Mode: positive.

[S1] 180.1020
80.050 43 C5H6N+
108.045 132 C6H6NO+
117.070 52 C9H9+
134.096 999 C9H12N+
137.988 48
144.082 43 C10H10N+
152.071 45 C8H10NO2+
162.091 705 C10H12NO+
174.985 55
180.102 348 precursor
Result: Likely formula C10H13NO2 ([M+H]+, ion C10H14NO2+). Confidence 0.93. It comes off at 195 s.

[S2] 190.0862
69.034 152 C4H5O+
106.066 81 C7H8N+
108.061 44
117.070 75 C9H9+
134.097 813 C9H12N+
144.081 96 C10H10N+
145.065 90 C10H9O+
149.046 46
162.091 999 C10H12NO+
166.980 51
167.055 183
169.034 38
169.051 90
172.076 204 C11H10NO+
190.086 262 precursor
Result: Composition C11H12NO2+; not identified further. Confidence 1.00. It comes off at 196 s.
Candidates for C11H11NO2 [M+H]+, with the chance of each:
0.18 N-(4-formylphenyl)-2-methylprop-2-enamide, C=C(C)C(=O)Nc1ccc(C=O)cc1
0.82 none of these

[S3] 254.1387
55.013 50
67.915 52
97.066 66 C6H9O+
98.060 61 C5H8NO+
105.965 50
106.121 61
123.044 87 C7H7O2+
123.165 59
124.076 71 C7H10NO+
132.935 53
140.071 73 C7H10NO2+
152.071 999 C8H10NO2+
166.086 132 C9H12NO2+
166.122 102 C10H16NO+
180.138 142 C11H18NO+
181.046 57
181.064 57
208.133 948 C12H18NO2+
226.087 135
226.143 123
254.138 250 precursor
Result: Composition C13H20NO4+; not identified further. Confidence 1.00. It comes off at 196 s.
Candidates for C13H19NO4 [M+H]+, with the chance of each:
0.19 CC(C)CC(C(=O)O)N1C(=O)C=C(C(C)C)C1=O
0.06 CC(C)CC(C(=O)O)N1C(=O)C2C(C1=O)C2(C)C
0.75 none of these

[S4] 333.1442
67.968 36
91.055 75 C7H7+
119.890 42
120.081 95 C8H10N+
121.061 42 C3H9N2O3+
148.075 60 C9H10NO+
170.097 45 C12H12N+
188.106 44
198.092 62 C13H12NO+
216.102 999 C13H14NO2+
220.274 143
244.096 453 C14H14NO3+
Result: Composition C17H21N2O5+; not identified further. Confidence 0.96. It comes off at 198 s.

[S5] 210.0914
69.070 13
114.055 30
115.054 111 C9H7+
134.096 7
141.070 21 C11H9+
155.085 9
164.098 10
165.070 327 C13H9+
167.073 165 C12H9N+•
180.081 46 C13H10N+
181.089 54 C13H11N+•
182.097 302 C13H12N+
192.081 25 C14H10N+
193.065 21 C14H9O+
195.068 22
208.076 51
210.091 999 precursor
Result: Composition C14H12NO+; not identified further. Confidence 1.00. It comes off at 198 s.

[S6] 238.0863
115.055 34
165.070 130 C13H9+
167.073 58
182.097 151 C13H12N+
210.091 999 C14H12NO+
220.904 33
Result: Composition C15H12NO2+; not identified further. Confidence 1.00. It comes off at 199 s.

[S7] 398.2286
55.055 49 C4H7+
70.066 316 C4H8N+
72.081 999 C4H10N+
86.097 44 C5H12N+
116.071 926 C5H10NO2+
140.071 42 C7H10NO2+
156.102 71 C8H14NO2+
Result: Likely formula C19H31N3O6 ([M+H]+, ion C19H32N3O6+). Confidence 0.99. It comes off at 199 s.

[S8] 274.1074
110.858 35
165.070 216 C13H9+
180.081 110 C13H10N+
182.097 999 C13H12N+
200.107 44 C13H14NO+
210.091 283 C14H12NO+
212.108 50 C14H14NO+
224.970 41
228.102 539 C14H14NO2+
246.103 48
Result: Likely formula C15H15NO4 ([M+H]+, ion C15H16NO4+). Confidence 0.97. It comes off at 200 s.

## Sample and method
Organisms in the study include: Botrytis cinerea, Bacillus subtilis
MS platform: Q Exactive HF
Method: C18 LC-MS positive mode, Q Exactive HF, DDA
Study: Botrytis-Bacillus - Interaction
